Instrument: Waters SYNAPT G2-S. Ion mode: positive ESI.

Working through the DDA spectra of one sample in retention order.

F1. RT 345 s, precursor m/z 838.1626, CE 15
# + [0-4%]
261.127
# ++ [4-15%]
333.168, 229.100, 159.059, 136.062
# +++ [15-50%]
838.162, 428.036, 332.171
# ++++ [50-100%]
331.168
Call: Composition C25H43N7O17P3S+; not identified further. Estimated probability 0.95.
Assigned peaks: 838.162 C25H43N7O17P3S+ precursor; 159.059 C6H11N2OS+

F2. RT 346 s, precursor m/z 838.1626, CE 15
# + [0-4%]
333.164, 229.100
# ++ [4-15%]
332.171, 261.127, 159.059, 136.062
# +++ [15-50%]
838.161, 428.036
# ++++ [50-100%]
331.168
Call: Composition C25H43N7O17P3S+; not identified further. Likely class: Fatty Acyls. Estimated probability 0.95.
Assigned peaks: 838.161 C25H43N7O17P3S+ precursor; 159.059 C6H11N2OS+

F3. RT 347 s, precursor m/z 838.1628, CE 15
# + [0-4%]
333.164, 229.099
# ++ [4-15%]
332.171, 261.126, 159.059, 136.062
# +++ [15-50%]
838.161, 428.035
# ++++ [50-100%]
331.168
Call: Composition C25H43N7O17P3S+; not identified further. Likely class: Fatty Acyls. Estimated probability 0.95.
Assigned peaks: 838.161 C25H43N7O17P3S+ precursor; 159.059 C6H11N2OS+

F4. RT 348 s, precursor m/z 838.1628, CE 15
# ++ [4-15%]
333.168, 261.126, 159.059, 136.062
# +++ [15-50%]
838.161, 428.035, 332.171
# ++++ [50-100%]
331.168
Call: Composition C25H43N7O17P3S+; not identified further. Likely class: Fatty Acyls. Estimated probability 0.95.
Assigned peaks: 838.161 C25H43N7O17P3S+ precursor; 159.059 C6H11N2OS+

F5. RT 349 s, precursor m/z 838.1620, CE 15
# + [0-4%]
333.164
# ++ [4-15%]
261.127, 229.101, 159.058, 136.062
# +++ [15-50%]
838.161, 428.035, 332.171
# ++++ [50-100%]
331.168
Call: Composition C25H43N7O17P3S+; not identified further. Estimated probability 0.95.

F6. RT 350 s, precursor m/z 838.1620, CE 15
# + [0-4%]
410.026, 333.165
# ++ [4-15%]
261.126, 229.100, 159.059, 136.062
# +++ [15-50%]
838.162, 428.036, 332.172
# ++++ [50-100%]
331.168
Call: Composition C25H43N7O17P3S+; not identified further. Likely class: Fatty Acyls. Estimated probability 0.95.
Assigned peaks: 838.162 C25H43N7O17P3S+ precursor; 159.059 C6H11N2OS+

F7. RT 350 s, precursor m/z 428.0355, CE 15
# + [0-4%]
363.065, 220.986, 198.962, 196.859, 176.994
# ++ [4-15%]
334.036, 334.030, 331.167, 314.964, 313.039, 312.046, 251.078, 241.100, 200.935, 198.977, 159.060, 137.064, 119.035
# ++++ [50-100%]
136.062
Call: Adenosine 3',5'-diphosphate, Nc1ncnc2c1ncn2C1OC(COP(=O)(O)O)C(OP(=O)(O)O)C1O or a close isomer (C10H15N5O10P2, [M+H]+). Estimated probability 0.94.
Chance of each structure for C10H15N5O10P2 [M+H]+: 44% Adenosine 3',5'-diphosphate, Nc1ncnc2c1ncn2C1OC(COP(=O)(O)O)C(OP(=O)(O)O)C1O; 13% adenosine-2'-5'-diphosphate, Nc1ncnc2c1ncn2C1OC(COP(=O)(O)O)C(O)C1OP(=O)(O)O; 6% Adenosine 5'-diphosphate, Nc1ncnc2c1ncn2C1OC(COP(=O)(O)OP(=O)(O)O)C(O)C1O; 5% Nc1ncnc2c1ncn2C1OC(COP(=O)(O)O)C(O)(P(=O)(O)O)C1O; 32% something else
Assigned peaks: 251.078 C8H16N2O5P+ (loss of C2N3O5P); 200.935 C2H3O7P2+

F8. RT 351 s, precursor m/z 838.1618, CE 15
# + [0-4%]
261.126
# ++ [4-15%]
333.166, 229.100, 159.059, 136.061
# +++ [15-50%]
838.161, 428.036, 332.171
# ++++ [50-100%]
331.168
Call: Composition C25H43N7O17P3S+; not identified further. Likely class: Fatty Acyls. Estimated probability 0.95.
Assigned peaks: 838.161 C25H43N7O17P3S+ precursor; 159.059 C6H11N2OS+

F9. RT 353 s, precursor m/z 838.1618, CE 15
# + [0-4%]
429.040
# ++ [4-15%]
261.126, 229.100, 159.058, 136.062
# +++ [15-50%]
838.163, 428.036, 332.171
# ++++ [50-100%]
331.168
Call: Composition C25H43N7O17P3S+; not identified further. Likely class: Fatty Acyls. Estimated probability 0.95.

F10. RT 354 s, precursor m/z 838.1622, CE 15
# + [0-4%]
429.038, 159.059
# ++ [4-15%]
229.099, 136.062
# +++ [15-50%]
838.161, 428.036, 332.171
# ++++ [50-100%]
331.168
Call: Composition C25H43N7O17P3S+; not identified further. Estimated probability 0.95.

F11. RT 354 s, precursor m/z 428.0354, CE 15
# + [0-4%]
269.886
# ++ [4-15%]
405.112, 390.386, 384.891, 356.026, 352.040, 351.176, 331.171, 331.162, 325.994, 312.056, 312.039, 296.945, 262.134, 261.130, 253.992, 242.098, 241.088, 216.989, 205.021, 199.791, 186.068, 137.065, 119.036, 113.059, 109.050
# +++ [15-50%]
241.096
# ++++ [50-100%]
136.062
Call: Composition C10H16N5O10P2+; not identified further. Estimated probability 0.94.
Chance of each structure for C10H15N5O10P2 [M+H]+: 7% Adenosine 5'-diphosphate, Nc1ncnc2c1ncn2C1OC(COP(=O)(O)OP(=O)(O)O)C(O)C1O; 3% adenosine-2'-5'-diphosphate, Nc1ncnc2c1ncn2C1OC(COP(=O)(O)O)C(O)C1OP(=O)(O)O; 90% something else
Assigned peaks: 113.059 C6H9O2+

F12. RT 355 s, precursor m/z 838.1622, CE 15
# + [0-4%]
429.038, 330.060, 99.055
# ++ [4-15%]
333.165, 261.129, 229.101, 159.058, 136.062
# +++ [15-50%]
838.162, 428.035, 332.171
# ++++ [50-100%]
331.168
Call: Composition C25H43N7O17P3S+; not identified further. Likely class: Fatty Acyls. Estimated probability 0.95.
Assigned peaks: 838.162 C25H43N7O17P3S+ precursor; 159.058 C6H11N2OS+

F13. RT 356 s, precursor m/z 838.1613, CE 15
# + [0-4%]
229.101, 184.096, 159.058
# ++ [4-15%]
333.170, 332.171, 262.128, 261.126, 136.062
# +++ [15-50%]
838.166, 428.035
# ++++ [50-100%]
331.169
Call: Composition C25H43N7O17P3S+; not identified further. Likely class: Fatty Acyls. Estimated probability 0.95.

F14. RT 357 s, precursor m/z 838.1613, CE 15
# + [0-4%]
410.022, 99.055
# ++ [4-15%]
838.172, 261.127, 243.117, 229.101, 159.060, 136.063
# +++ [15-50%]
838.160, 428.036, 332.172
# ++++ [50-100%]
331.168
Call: Composition C25H43N7O17P3S+; not identified further. Likely class: Fatty Acyls. Estimated probability 0.95.
Assigned peaks: 838.160 C25H43N7O17P3S+ precursor; 159.060 C6H11N2OS+

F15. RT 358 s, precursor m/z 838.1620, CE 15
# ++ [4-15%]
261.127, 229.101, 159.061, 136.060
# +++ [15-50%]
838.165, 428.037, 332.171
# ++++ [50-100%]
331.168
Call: Composition C25H43N7O17P3S+; not identified further. Likely class: Fatty Acyls. Estimated probability 0.95.

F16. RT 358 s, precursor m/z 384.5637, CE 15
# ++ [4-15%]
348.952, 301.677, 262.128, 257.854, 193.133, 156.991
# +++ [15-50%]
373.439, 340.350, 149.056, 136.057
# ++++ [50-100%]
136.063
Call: No annotation.

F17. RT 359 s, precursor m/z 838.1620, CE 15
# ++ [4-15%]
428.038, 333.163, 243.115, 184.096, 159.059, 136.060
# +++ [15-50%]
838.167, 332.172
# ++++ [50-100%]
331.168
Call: Level 3: related to the [M+H]+ ion of 2,3-butenoyl CoA, CC=CC(=O)SCCNC(=O)CCNC(=O)C(O)C(C)(C)COP(=O)(O)OP(=O)(O)OCC1OC(n2cnc3c(N)ncnc32)C(O)C1OP(=O)(O)O, with +H2 (+2.0157 Da). That gives C25H42N7O17P3S ([M+H]+). Likely change: two more hydrogens (a reduced form). The scaffold is a hypothesis.
Assigned peaks: 838.167 C25H43N7O17P3S+ precursor; 159.059 C6H11N2OS+

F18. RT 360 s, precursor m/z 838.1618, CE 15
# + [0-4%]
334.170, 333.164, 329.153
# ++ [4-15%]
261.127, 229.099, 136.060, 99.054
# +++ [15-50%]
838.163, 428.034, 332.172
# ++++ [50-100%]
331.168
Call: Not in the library, but it fragments like Acetyl-CoA (CC(=O)SCCNC(=O)CCNC(=O)C(O)C(C)(C)COP(=O)(O)OP(=O)(O)OCC1OC(n2cnc3c(N)ncnc32)C(O)C1OP(=O)(O)O) offset by +28.0313 = +C2H4. That gives C25H42N7O17P3S ([M+H]+). The scaffold is a hypothesis.
Assigned peaks: 838.163 C25H43N7O17P3S+ precursor; 99.054 C4H7N2O+

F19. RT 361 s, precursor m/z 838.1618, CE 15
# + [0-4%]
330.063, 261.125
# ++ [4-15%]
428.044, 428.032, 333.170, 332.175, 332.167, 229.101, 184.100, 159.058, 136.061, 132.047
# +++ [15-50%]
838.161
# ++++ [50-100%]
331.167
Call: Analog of Acetyl-CoA (CC(=O)SCCNC(=O)CCNC(=O)C(O)C(C)(C)COP(=O)(O)OP(=O)(O)OCC1OC(n2cnc3c(N)ncnc32)C(O)C1OP(=O)(O)O); mass difference +28.0313, +C2H4. Formula C25H42N7O17P3S, [M+H]+. Treat the relationship as a lead only.
Assigned peaks: 838.161 C25H43N7O17P3S+ precursor; 159.058 C6H11N2OS+

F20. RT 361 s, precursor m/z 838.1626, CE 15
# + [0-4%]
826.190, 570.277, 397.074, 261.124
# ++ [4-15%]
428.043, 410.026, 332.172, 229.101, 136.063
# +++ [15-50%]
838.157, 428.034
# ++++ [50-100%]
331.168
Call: Level 3: related to the [M+H]+ ion of Acetyl-CoA, CC(=O)SCCNC(=O)CCNC(=O)C(O)C(C)(C)COP(=O)(O)OP(=O)(O)OCC1OC(n2cnc3c(N)ncnc32)C(O)C1OP(=O)(O)O, with +C2H4 (+28.0313 Da). Formula C25H42N7O17P3S, [M+H]+. The link is tentative.
